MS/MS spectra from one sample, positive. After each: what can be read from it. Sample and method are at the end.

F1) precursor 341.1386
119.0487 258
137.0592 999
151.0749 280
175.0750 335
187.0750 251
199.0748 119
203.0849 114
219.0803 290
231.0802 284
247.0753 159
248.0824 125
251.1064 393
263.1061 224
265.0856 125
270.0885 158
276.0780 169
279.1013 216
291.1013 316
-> Composition C20H21O5+; not identified further. Confidence 1.00. tR 9.6 min.
Peaks: 119.0487 C8H7O+ | 137.0592 C8H9O2+ | 151.0749 C9H11O2+ | 175.0750 C11H11O2+ | 187.0750 C12H11O2+ | 199.0748 C13H11O2+ | 203.0849 C16H11+ | 219.0803 C16H11O+ | 231.0802 C17H11O+ | 247.0753 C17H11O2+ (C3H10O3 lost) | 248.0824 C17H12O2+• | 251.1064 C17H15O2+ (C3H6O3 lost) | 263.1061 C18H15O2+ (C2H6O3 lost) | 265.0856 C17H13O3+ (C3H8O2 lost) | 270.0885 C16H14O4+• | 276.0780 C18H12O3+• | 279.1013 C18H15O3+ (C2H6O2 lost) | 291.1013 C19H15O3+ (CH6O2 lost)

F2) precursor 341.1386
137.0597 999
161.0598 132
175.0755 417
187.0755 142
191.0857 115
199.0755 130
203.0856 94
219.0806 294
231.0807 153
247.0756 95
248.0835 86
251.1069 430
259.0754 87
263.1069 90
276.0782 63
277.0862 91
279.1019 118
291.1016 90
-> Composition C20H21O5+; not identified further. Confidence 1.00. tR 9.4 min.
Candidates for C20H22O6 [M+H-H2O]+, with the chance of each: Dehydrodiconiferyl alcohol, COc1cc(C2Oc3c(OC)cc(C=CCO)cc3C2CO)ccc1O 10% | COc1cc(C2Oc3cc(C=CCO)cc(OC)c3C2CO)ccc1O 3% | not listed 87%
Peaks: 137.0597 C8H9O2+ | 161.0598 C10H9O2+ | 175.0755 C11H11O2+ | 187.0755 C12H11O2+ | 191.0857 C15H11+ | 199.0755 C13H11O2+ | 203.0856 C16H11+ | 219.0806 C16H11O+ | 259.0754 C18H11O2+ (C2H10O3 lost)

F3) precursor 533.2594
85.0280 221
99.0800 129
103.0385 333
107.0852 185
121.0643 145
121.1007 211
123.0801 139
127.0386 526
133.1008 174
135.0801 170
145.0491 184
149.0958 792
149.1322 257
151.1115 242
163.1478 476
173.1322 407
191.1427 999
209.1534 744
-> C25H41O12+; most likely C25H40O12 as [M+H]+. No structure assigned. Confidence 0.99. tR 9.4 min.
Peaks: 85.0280 C4H5O2+ | 99.0800 C6H11O+ | 103.0385 C4H7O3+ | 107.0852 C8H11+ | 121.0643 C8H9O+ | 121.1007 C9H13+ | 123.0801 C8H11O+ | 127.0386 C6H7O3+ | 133.1008 C10H13+ | 135.0801 C9H11O+ | 145.0491 C6H9O4+ | 149.0958 C10H13O+ | 149.1322 C11H17+ | 151.1115 C10H15O+ | 163.1478 C12H19+ | 173.1322 C13H17+ | 191.1427 C13H19O+ | 209.1534 C13H21O2+

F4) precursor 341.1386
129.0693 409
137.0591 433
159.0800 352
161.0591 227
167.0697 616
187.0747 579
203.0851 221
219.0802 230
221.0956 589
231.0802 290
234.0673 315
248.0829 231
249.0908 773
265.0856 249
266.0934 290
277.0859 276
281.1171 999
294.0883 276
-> Composition C20H21O5+; not identified further. Confidence 1.00. tR 9.4 min.
Peaks: 129.0693 C10H9+ | 137.0591 C8H9O2+ | 159.0800 C11H11O+ | 161.0591 C10H9O2+ | 167.0697 C9H11O3+ | 187.0747 C12H11O2+ | 203.0851 C16H11+ | 219.0802 C16H11O+ | 221.0956 C16H13O+ | 231.0802 C17H11O+ | 234.0673 C16H10O2+• | 248.0829 C17H12O2+• | 249.0908 C17H13O2+ (C3H8O3 lost) | 265.0856 C17H13O3+ (C3H8O2 lost) | 266.0934 C17H14O3+• | 277.0859 C18H13O3+ (C2H8O2 lost) | 281.1171 C18H17O3+ (C2H4O2 lost) | 294.0883 C18H14O4+•

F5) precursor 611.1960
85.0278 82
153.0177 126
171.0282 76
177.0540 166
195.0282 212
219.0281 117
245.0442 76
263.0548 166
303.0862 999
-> C28H34O15, seen as [M+H]+. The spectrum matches Hesperidin, COc1ccc(C2CC(=O)c3c(O)cc(OC4OC(COC5OC(C)C(O)C(O)C5O)C(O)C(O)C4O)cc3O2)cc1O (MSI level 2). Ambiguous: Neohesperidin (COc1ccc(C2CC(=O)c3c(O)cc(OC4OC(CO)C(O)C(O)C4OC4OC(C)C(O)C(O)C4O)cc3O2)cc1O) fits too. tR 9.6 min.
Peaks: 85.0278 C4H5O2+ | 153.0177 C7H5O4+ | 177.0540 C10H9O3+ | 195.0282 C9H7O5+ | 219.0281 C11H7O5+ | 245.0442 C13H9O5+ | 263.0548 C13H11O6+ | 303.0862 C16H15O6+

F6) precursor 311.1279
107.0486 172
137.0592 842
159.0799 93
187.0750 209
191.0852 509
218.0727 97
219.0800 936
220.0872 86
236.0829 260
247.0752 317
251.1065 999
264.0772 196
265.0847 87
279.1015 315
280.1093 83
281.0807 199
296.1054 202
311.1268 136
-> Composition C19H19O4+; not identified further. Confidence 1.00. tR 9.6 min.
Peaks: 107.0486 C7H7O+ | 137.0592 C8H9O2+ | 159.0799 C11H11O+ | 187.0750 C12H11O2+ | 191.0852 C15H11+ | 219.0800 C16H11O+ (C3H8O3 lost) | 236.0829 C16H12O2+• | 247.0752 C17H11O2+ (C2H8O2 lost) | 251.1065 C17H15O2+ (C2H4O2 lost) | 264.0772 C17H12O3+• | 265.0847 C17H13O3+ (C2H6O lost) | 279.1015 C18H15O3+ (CH4O lost) | 281.0807 C17H13O4+ (C2H6 lost) | 311.1268 C19H19O4+ precursor

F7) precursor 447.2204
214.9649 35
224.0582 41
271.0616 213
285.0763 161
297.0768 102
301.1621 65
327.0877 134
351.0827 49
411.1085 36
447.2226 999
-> No annotation. tR 9.8 min.

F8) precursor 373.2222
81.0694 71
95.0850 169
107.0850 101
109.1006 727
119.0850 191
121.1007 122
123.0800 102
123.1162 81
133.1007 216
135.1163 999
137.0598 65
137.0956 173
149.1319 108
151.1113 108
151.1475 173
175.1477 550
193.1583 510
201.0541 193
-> C19H33O7+; most likely C19H32O7 as [M+H]+. No structure assigned. Confidence 0.83. tR 9.8 min.
Peaks: 81.0694 C6H9+ | 95.0850 C7H11+ | 107.0850 C8H11+ | 109.1006 C8H13+ | 119.0850 C9H11+ | 121.1007 C9H13+ | 123.0800 C8H11O+ | 123.1162 C9H15+ | 133.1007 C10H13+ | 135.1163 C10H15+ | 137.0598 C8H9O2+ | 137.0956 C9H13O+ | 149.1319 C11H17+ | 151.1113 C10H15O+ | 151.1475 C11H19+ | 175.1477 C13H19+ | 193.1583 C13H21O+ | 201.0541 C12H9O3+

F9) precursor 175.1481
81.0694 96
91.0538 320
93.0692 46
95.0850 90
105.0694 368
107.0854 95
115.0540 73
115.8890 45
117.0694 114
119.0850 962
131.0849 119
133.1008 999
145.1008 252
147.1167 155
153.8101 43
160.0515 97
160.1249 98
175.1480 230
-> Composition C13H19+; not identified further. Confidence 1.00. tR 9.7 min.
Peaks: 81.0694 C6H9+ (C7H10 lost) | 91.0538 C7H7+ (C6H12 lost) | 93.0692 C7H9+ (C6H10 lost) | 95.0850 C7H11+ (C6H8 lost) | 105.0694 C8H9+ (C5H10 lost) | 107.0854 C8H11+ (C5H8 lost) | 117.0694 C9H9+ (C4H10 lost) | 119.0850 C9H11+ (C4H8 lost) | 131.0849 C10H11+ (C3H8 lost) | 133.1008 C10H13+ (C3H6 lost) | 145.1008 C11H13+ (C2H6 lost) | 147.1167 C11H15+ (C2H4 lost) | 175.1480 C13H19+ precursor

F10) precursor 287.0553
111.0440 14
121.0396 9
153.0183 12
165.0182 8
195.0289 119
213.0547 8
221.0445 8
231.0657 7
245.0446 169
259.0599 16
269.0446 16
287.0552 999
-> Composition C15H11O6+; not identified further. Confidence 1.00. tR 9.7 min.
Peaks: 153.0183 C7H5O4+ | 165.0182 C8H5O4+ | 195.0289 C9H7O5+ (C6H4O lost) | 213.0547 C13H9O3+ (C2H2O3 lost) | 221.0445 C11H9O5+ (C4H2O lost) | 245.0446 C13H9O5+ (C2H2O lost) | 259.0599 C14H11O5+ (CO lost) | 287.0552 C15H11O6+ precursor

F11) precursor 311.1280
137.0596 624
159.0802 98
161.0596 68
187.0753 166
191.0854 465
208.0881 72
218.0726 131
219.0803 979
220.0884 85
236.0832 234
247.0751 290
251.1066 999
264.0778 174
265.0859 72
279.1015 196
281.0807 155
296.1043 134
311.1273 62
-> Composition C19H19O4+; not identified further. Confidence 1.00. tR 9.7 min.
Peaks: 137.0596 C8H9O2+ | 159.0802 C11H11O+ | 161.0596 C10H9O2+ | 187.0753 C12H11O2+ | 191.0854 C15H11+ | 218.0726 C16H10O+• | 219.0803 C16H11O+ (C3H8O3 lost) | 236.0832 C16H12O2+• | 247.0751 C17H11O2+ (C2H8O2 lost) | 251.1066 C17H15O2+ (C2H4O2 lost) | 264.0778 C17H12O3+• | 265.0859 C17H13O3+ (C2H6O lost) | 279.1015 C18H15O3+ (CH4O lost) | 281.0807 C17H13O4+ (C2H6 lost) | 311.1273 C19H19O4+ precursor

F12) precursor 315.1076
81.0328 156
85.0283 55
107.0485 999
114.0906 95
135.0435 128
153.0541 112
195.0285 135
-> C14H19O8+; most likely C14H18O8 as [M+H]+. No structure assigned. Confidence 0.71. tR 9.6 min.
Peaks: 81.0328 C5H5O+ | 85.0283 C4H5O2+ | 107.0485 C7H7O+ | 135.0435 C8H7O2+ | 153.0541 C8H9O3+ | 195.0285 C9H7O5+

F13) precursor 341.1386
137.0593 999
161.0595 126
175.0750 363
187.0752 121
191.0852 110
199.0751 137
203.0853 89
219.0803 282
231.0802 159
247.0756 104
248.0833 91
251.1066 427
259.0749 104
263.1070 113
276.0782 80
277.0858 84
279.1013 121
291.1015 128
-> Composition C20H21O5+; not identified further. Confidence 1.00. tR 9.9 min.
Candidates for C20H22O6 [M+H-H2O]+, with the chance of each: Dehydrodiconiferyl alcohol, COc1cc(C2Oc3c(OC)cc(C=CCO)cc3C2CO)ccc1O 10% | COc1cc(C2Oc3cc(C=CCO)cc(OC)c3C2CO)ccc1O 3% | not listed 87%
Peaks: 137.0593 C8H9O2+ | 161.0595 C10H9O2+ | 175.0750 C11H11O2+ | 187.0752 C12H11O2+ | 191.0852 C15H11+ | 199.0751 C13H11O2+ | 203.0853 C16H11+ | 219.0803 C16H11O+ | 231.0802 C17H11O+ | 251.1066 C17H15O2+ (C3H6O3 lost) | 259.0749 C18H11O2+ (C2H10O3 lost) | 277.0858 C18H13O3+ (C2H8O2 lost) | 279.1013 C18H15O3+ (C2H6O2 lost) | 291.1015 C19H15O3+ (CH6O2 lost)

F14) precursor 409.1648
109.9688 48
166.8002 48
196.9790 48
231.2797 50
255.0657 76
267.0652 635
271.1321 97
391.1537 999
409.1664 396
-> Composition C24H25O6+; not identified further. Confidence 0.99. tR 9.7 min.
Peaks: 267.0652 C16H11O4+ | 271.1321 C17H19O3+ | 391.1537 C24H23O5+ (H2O lost) | 409.1664 C24H25O6+ precursor

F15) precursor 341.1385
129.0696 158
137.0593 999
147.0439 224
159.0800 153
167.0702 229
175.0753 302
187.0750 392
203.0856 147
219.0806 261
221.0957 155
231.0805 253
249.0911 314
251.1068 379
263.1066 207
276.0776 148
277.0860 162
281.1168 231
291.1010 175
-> Composition C20H21O5+; not identified further. Confidence 1.00. tR 9.8 min.
Candidates for C20H22O6 [M+H-H2O]+, with the chance of each: Dehydrodiconiferyl alcohol, COc1cc(C2Oc3c(OC)cc(C=CCO)cc3C2CO)ccc1O 9% | COc1cc(C2Oc3cc(C=CCO)cc(OC)c3C2CO)ccc1O 3% | not listed 88%
Peaks: 129.0696 C10H9+ | 137.0593 C8H9O2+ | 147.0439 C9H7O2+ | 159.0800 C11H11O+ | 167.0702 C9H11O3+ | 175.0753 C11H11O2+ | 187.0750 C12H11O2+ | 203.0856 C16H11+ | 219.0806 C16H11O+ | 221.0957 C16H13O+ | 231.0805 C17H11O+ | 249.0911 C17H13O2+ (C3H8O3 lost) | 251.1068 C17H15O2+ (C3H6O3 lost) | 263.1066 C18H15O2+ (C2H6O3 lost) | 276.0776 C18H12O3+• | 281.1168 C18H17O3+ (C2H4O2 lost) | 291.1010 C19H15O3+ (CH6O2 lost)

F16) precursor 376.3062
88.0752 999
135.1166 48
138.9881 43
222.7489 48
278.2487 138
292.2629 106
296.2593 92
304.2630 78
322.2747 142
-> C20H42NO5+; most likely C20H41NO5 as [M+H]+. No structure assigned. Confidence 0.95. tR 9.9 min.
Peaks: 88.0752 C4H10NO+ | 135.1166 C10H15+ | 292.2629 C19H34NO+ (CH8O4 lost) | 304.2630 C20H34NO+ (H8O4 lost)

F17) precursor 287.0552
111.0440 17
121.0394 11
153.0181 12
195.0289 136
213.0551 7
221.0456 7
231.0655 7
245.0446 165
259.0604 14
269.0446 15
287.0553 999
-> Composition C15H11O6+; not identified further. Confidence 1.00. tR 9.6 min.
Peaks: 153.0181 C7H5O4+ | 195.0289 C9H7O5+ (C6H4O lost) | 245.0446 C13H9O5+ (C2H2O lost) | 287.0553 C15H11O6+ precursor

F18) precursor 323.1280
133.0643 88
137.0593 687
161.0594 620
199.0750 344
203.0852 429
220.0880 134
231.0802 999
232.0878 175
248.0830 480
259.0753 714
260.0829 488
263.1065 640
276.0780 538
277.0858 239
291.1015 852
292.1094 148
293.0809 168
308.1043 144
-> Composition C20H19O4+; not identified further. Confidence 1.00. tR 9.4 min.
Peaks: 133.0643 C9H9O+ | 137.0593 C8H9O2+ | 161.0594 C10H9O2+ | 199.0750 C13H11O2+ | 203.0852 C16H11+ | 220.0880 C16H12O+• | 231.0802 C17H11O+ (C3H8O3 lost) | 232.0878 C17H12O+• | 248.0830 C17H12O2+• | 259.0753 C18H11O2+ (C2H8O2 lost) | 260.0829 C18H12O2+• | 263.1065 C18H15O2+ (C2H4O2 lost) | 276.0780 C18H12O3+• | 277.0858 C18H13O3+ (C2H6O lost) | 291.1015 C19H15O3+ (CH4O lost) | 292.1094 C19H16O3+•

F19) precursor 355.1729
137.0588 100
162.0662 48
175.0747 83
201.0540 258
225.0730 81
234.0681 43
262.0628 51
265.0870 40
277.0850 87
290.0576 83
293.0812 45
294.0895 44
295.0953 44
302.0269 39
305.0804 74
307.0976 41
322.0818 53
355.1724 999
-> No confident match or formula. tR 9.5 min.

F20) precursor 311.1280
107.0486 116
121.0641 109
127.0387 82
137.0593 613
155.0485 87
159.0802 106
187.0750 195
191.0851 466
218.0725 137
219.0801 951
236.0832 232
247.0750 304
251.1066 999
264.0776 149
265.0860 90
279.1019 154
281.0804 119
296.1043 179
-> Composition C19H19O4+; not identified further. Confidence 1.00. tR 9.9 min.
Peaks: 107.0486 C7H7O+ | 121.0641 C8H9O+ | 127.0387 C6H7O3+ | 137.0593 C8H9O2+ | 155.0485 C11H7O+ | 159.0802 C11H11O+ | 187.0750 C12H11O2+ | 191.0851 C15H11+ | 218.0725 C16H10O+• | 219.0801 C16H11O+ (C3H8O3 lost) | 236.0832 C16H12O2+• | 247.0750 C17H11O2+ (C2H8O2 lost) | 251.1066 C17H15O2+ (C2H4O2 lost) | 264.0776 C17H12O3+• | 281.0804 C17H13O4+ (C2H6 lost) | 296.1043 C18H16O4+•

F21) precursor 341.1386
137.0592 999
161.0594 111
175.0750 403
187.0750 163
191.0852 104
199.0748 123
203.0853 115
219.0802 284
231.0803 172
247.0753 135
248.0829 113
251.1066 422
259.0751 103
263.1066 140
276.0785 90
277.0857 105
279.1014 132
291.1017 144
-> Composition C20H21O5+; not identified further. Confidence 1.00. tR 9.7 min.
Candidates for C20H22O6 [M+H-H2O]+, with the chance of each: Dehydrodiconiferyl alcohol, COc1cc(C2Oc3c(OC)cc(C=CCO)cc3C2CO)ccc1O 10% | COc1cc(C2Oc3cc(C=CCO)cc(OC)c3C2CO)ccc1O 3% | not listed 87%
Peaks: 137.0592 C8H9O2+ | 161.0594 C10H9O2+ | 175.0750 C11H11O2+ | 187.0750 C12H11O2+ | 191.0852 C15H11+ | 199.0748 C13H11O2+ | 203.0853 C16H11+ | 219.0802 C16H11O+ | 231.0803 C17H11O+ | 247.0753 C17H11O2+ (C3H10O3 lost) | 248.0829 C17H12O2+• | 251.1066 C17H15O2+ (C3H6O3 lost) | 259.0751 C18H11O2+ (C2H10O3 lost) | 263.1066 C18H15O2+ (C2H6O3 lost) | 277.0857 C18H13O3+ (C2H8O2 lost) | 279.1014 C18H15O3+ (C2H6O2 lost)

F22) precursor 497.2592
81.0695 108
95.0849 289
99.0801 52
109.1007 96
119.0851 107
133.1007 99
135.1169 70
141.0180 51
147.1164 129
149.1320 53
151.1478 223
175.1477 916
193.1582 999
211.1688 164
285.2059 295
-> C22H41O12+; most likely C22H40O12 as [M+H]+. No structure assigned. Confidence 0.89. tR 9.5 min.
Peaks: 81.0695 C6H9+ | 95.0849 C7H11+ | 99.0801 C6H11O+ | 109.1007 C8H13+ | 119.0851 C9H11+ | 133.1007 C10H13+ | 135.1169 C10H15+ | 141.0180 C6H5O4+ | 147.1164 C11H15+ | 149.1320 C11H17+ | 151.1478 C11H19+ | 175.1477 C13H19+ | 193.1582 C13H21O+ | 211.1688 C13H23O2+ | 285.2059 C16H29O4+

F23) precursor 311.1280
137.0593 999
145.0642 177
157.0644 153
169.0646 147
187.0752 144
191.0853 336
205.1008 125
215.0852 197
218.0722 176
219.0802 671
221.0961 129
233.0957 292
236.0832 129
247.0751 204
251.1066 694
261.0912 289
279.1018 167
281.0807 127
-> Composition C19H19O4+; not identified further. Confidence 1.00. tR 9.6 min.
Peaks: 137.0593 C8H9O2+ | 145.0642 C10H9O+ | 157.0644 C11H9O+ | 169.0646 C12H9O+ | 187.0752 C12H11O2+ | 191.0853 C15H11+ | 205.1008 C16H13+ | 215.0852 C17H11+ (C2H8O4 lost) | 218.0722 C16H10O+• | 219.0802 C16H11O+ (C3H8O3 lost) | 221.0961 C16H13O+ (C3H6O3 lost) | 233.0957 C17H13O+ (C2H6O3 lost) | 236.0832 C16H12O2+• | 247.0751 C17H11O2+ (C2H8O2 lost) | 251.1066 C17H15O2+ (C2H4O2 lost) | 281.0807 C17H13O4+ (C2H6 lost)

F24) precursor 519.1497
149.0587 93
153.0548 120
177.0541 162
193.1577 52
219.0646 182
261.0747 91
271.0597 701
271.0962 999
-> Best ion formula, uncertain: C25H27O12+. Confidence 0.79. tR 9.8 min.
Peaks: 149.0587 C9H9O2+ | 153.0548 C8H9O3+ | 177.0541 C10H9O3+ | 193.1577 C13H21O+ | 219.0646 C12H11O4+ | 261.0747 C14H13O5+ | 271.0597 C15H11O5+ | 271.0962 C16H15O4+

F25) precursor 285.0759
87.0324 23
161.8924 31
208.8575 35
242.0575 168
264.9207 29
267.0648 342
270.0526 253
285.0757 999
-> C16H13O5+; most likely C16H12O5 as [M+H]+. No structure assigned. Confidence 0.98. tR 9.4 min.
Peaks: 242.0575 C14H10O4+• | 267.0648 C16H11O4+ (H2O lost) | 285.0757 C16H13O5+ precursor

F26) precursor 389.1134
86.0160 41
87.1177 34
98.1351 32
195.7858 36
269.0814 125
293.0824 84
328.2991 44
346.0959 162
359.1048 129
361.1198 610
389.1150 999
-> No annotation. tR 9.6 min.

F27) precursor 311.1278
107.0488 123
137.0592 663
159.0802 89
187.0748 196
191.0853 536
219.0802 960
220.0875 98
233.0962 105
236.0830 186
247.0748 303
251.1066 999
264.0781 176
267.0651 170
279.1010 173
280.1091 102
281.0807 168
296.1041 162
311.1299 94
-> Composition C19H19O4+; not identified further. Confidence 1.00. tR 9.3 min.
Peaks: 107.0488 C7H7O+ | 137.0592 C8H9O2+ | 159.0802 C11H11O+ | 187.0748 C12H11O2+ | 191.0853 C15H11+ | 219.0802 C16H11O+ (C3H8O3 lost) | 233.0962 C17H13O+ (C2H6O3 lost) | 236.0830 C16H12O2+• | 247.0748 C17H11O2+ (C2H8O2 lost) | 251.1066 C17H15O2+ (C2H4O2 lost) | 264.0781 C17H12O3+• | 267.0651 C16H11O4+ (C3H8 lost) | 279.1010 C18H15O3+ (CH4O lost) | 280.1091 C18H16O3+• | 281.0807 C17H13O4+ (C2H6 lost) | 296.1041 C18H16O4+• | 311.1299 C19H19O4+ precursor

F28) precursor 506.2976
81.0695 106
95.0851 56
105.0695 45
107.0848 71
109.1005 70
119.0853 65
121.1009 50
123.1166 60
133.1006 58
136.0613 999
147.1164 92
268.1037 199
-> Composition C25H40N5O6+; not identified further. Confidence 0.98. tR 9.7 min.
Peaks: 81.0695 C6H9+ | 95.0851 C7H11+ | 105.0695 C8H9+ | 107.0848 C8H11+ | 109.1005 C8H13+ | 119.0853 C9H11+ | 121.1009 C9H13+ | 123.1166 C9H15+ | 133.1006 C10H13+ | 136.0613 C5H6N5+ | 147.1164 C11H15+ | 268.1037 C10H14N5O4+

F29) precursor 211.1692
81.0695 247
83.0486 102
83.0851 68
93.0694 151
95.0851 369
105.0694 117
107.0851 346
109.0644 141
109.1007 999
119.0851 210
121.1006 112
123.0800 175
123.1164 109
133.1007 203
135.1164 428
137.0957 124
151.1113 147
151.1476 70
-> Composition C13H23O2+; not identified further. Confidence 1.00. tR 9.8 min.
Peaks: 81.0695 C6H9+ | 83.0486 C5H7O+ | 83.0851 C6H11+ | 93.0694 C7H9+ | 95.0851 C7H11+ | 105.0694 C8H9+ | 107.0851 C8H11+ | 109.0644 C7H9O+ | 109.1007 C8H13+ | 121.1006 C9H13+ (C4H10O2 lost) | 123.0800 C8H11O+ (C5H12O lost) | 123.1164 C9H15+ (C4H8O2 lost) | 133.1007 C10H13+ (C3H10O2 lost) | 135.1164 C10H15+ (C3H8O2 lost) | 137.0957 C9H13O+ (C4H10O lost) | 151.1113 C10H15O+ (C3H8O lost) | 151.1476 C11H19+ (C2H4O2 lost)

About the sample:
Source: Sorghum bicolor
MS platform: Orbitrap Fusion
Strain: accession PI56
Method: HSS T3 reversed-phase LC, positive ESI, Orbitrap Fusion
Material: root
Title: Sorghum Root Metabolomics
